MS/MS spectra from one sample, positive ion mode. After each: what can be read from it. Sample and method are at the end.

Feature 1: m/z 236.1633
vs (>70%): m/z 236.164 [precursor]
s (30-70%): m/z 91.054 [C7H7+]; 101.059 [C5H9O2+]
m (10-30%): m/z 144.101 [C7H14NO2+ loss of C7H8]
w (<10%): m/z 59.049 [C3H7O+]; 115.075; 164.143 [C11H18N+ loss of C3H4O2]; 176.105; 190.121; 204.064; 204.101; 218.081; 218.117; 218.152 [C14H20NO+ loss of H2O]
Result: The ion is C14H22NO2+. Eluted at 200 s.
Candidates, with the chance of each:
- 24% benzyl-(4-methoxy-4-oxobutyl)-dimethylazanium, COC(=O)CCC[N+](C)(C)Cc1ccccc1 as [M]+
- 5% 5-(1-phenylpropan-2-ylamino)pentanoic acid, CC(Cc1ccccc1)NCCCCC(=O)O as [M+H]+
- 71% other

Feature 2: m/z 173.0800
vs (>70%): m/z 85.064 [C5H9O+ loss of C3H4O3]; 123.043 [C7H7O2+ loss of CH6O2]
s (30-70%): m/z 95.049 [C6H7O+ loss of C2H6O3]; 113.059 [C6H9O2+ loss of C2H4O2]; 127.075 [C7H11O2+ loss of CH2O2]
m (10-30%): m/z 67.054 [C5H7+]; 71.049 [C4H7O+]; 79.054 [C6H7+ loss of C2H6O4]; 141.054 [C7H9O3+ loss of CH4O]; 159.064 [C7H11O4+ loss of CH2]
w (<10%): m/z 97.064 [C6H9O+ loss of C2H4O3]; 141.090; 155.069 [C8H11O3+ loss of H2O]; 173.080 [precursor]
Result: The ion is C8H13O4+. Eluted at 201 s.

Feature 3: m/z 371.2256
vs (>70%): m/z 89.059 [C4H9O2+]
s (30-70%): m/z 133.085 [C6H13O3+]
m (10-30%): m/z 177.111 [C8H17O4+]
w (<10%): m/z 87.044 [C4H7O2+]; 371.224 [precursor]
Result: The ion is C16H35O9+. Class: Organooxygen compounds. Eluted at 204 s.

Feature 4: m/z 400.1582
vs (>70%): m/z 365.121 [C18H21O8+ loss of H2O + NH3]
s (30-70%): m/z 319.116 [C17H19O6+ loss of CH7NO3]; 337.126 [C17H21O7+ loss of CH5NO2]; 347.110 [C18H19O7+ loss of 2 H2O + NH3]; 365.159; 383.131 [C18H23O9+ loss of NH3]
m (10-30%): m/z 273.111 [C16H17O4+]; 291.121 [C16H19O5+]; 301.105 [C17H17O5+ loss of CH9NO4]; 305.100 [C16H17O6+ loss of C2H9NO3]; 329.100 [C18H17O6+ loss of H9NO3]; 347.148; 365.084; 382.145
Result: The ion is C18H26NO9+. Eluted at 202 s.

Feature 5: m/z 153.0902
vs (>70%): m/z 153.090 [precursor]
s (30-70%): m/z 93.069 [C7H9+ loss of C2H4O2]; 107.085 [C8H11+ loss of CH2O2]; 135.080 [C9H11O+ loss of H2O]
m (10-30%): m/z 95.049 [C6H7O+ loss of C3H6O]; 111.080 [C7H11O+ loss of C2H2O]
w (<10%): m/z 79.054 [C6H7+ loss of C3H6O2]; 81.033 [C5H5O+ loss of C4H8O]; 91.054 [C7H7+ loss of C2H6O2]; 109.064 [C7H9O+ loss of C2H4O]; 117.069 [C9H9+ loss of 2 H2O]; 125.059 [C7H9O2+ loss of C2H4]; 125.095 [C8H13O+ loss of CO]; 130.016
Result: The ion is C9H13O2+. Possibly formed in the source. Eluted at 201 s.

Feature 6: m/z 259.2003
vs (>70%): m/z 242.174 [C13H24NO3+ loss of NH3]; 259.200 [precursor]
s (30-70%): m/z 114.091 [C6H12NO+]; 146.117 [C7H16NO2+]
m (10-30%): m/z 129.090 [C7H13O2+]
w (<10%): m/z 69.070 [C5H9+]; 96.080 [C6H10N+]; 97.064 [C6H9O+]; 227.174 [C12H23N2O2+ loss of CH4O]; 241.190 [C13H25N2O2+ loss of H2O]
Result: Likely formula C13H26N2O3 ([M+H]+, ion C13H27N2O3+). Class: Fatty Acyls. Eluted at 203 s.
Candidates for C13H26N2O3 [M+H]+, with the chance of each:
- 21% methyl 6-(6-aminohexanoylamino)hexanoate, COC(=O)CCCCCNC(=O)CCCCCN (in silico)
- 79% other

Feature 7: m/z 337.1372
vs (>70%): m/z 337.137 [precursor]
s (30-70%): m/z 305.112 [C15H17N2O5+ loss of CH4O]
m (10-30%): m/z 287.101 [C15H15N2O4+ loss of CH6O2]; 319.126
w (<10%): m/z 255.076; 259.105; 273.085 [C14H13N2O4+ loss of C2H8O2]; 273.114; 277.116 [C14H17N2O4+ loss of C2H4O2]; 287.137; 291.129; 305.147; 319.163; 320.111 [C16H18NO6+ loss of NH3]
Result: The ion is C16H21N2O6+. Eluted at 203 s.

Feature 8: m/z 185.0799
vs (>70%): m/z 69.033 [C4H5O+]; 125.059 [C7H9O2+ loss of C2H4O2]
s (30-70%): m/z 185.080 [precursor]
m (10-30%): m/z 69.070 [C5H9+]; 85.028 [C4H5O2+]; 139.075 [C8H11O2+ loss of CH2O2]
w (<10%): m/z 67.054 [C5H7+]; 97.064 [C6H9O+ loss of C3H4O3]; 99.043 [C5H7O2+ loss of C4H6O2]; 111.043 [C6H7O2+ loss of C3H6O2]; 113.059 [C6H9O2+ loss of C3H4O2]; 127.038; 143.070; 167.069
Result: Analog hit: 4,6-dioxoheptanoic acid | CC(=O)CC(=O)CCC(=O)O | [M+H]+ | delta +26.0157 | +C2H2. Formula C9H12O4, [M+H]+. The scaffold is a hypothesis. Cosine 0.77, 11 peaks. Eluted at 204 s.

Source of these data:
Listed for the study as a whole: environmental samples, Synechococcus
Acquired on: Q Exactive Plus
Preparation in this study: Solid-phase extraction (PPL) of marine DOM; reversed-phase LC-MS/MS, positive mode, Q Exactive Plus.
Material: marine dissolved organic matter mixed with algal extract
Method: positive mode MS2, Q Exactive Plus
Title: DOM Inter-Laboratory-LCMS-2021-Lab030
MassIVE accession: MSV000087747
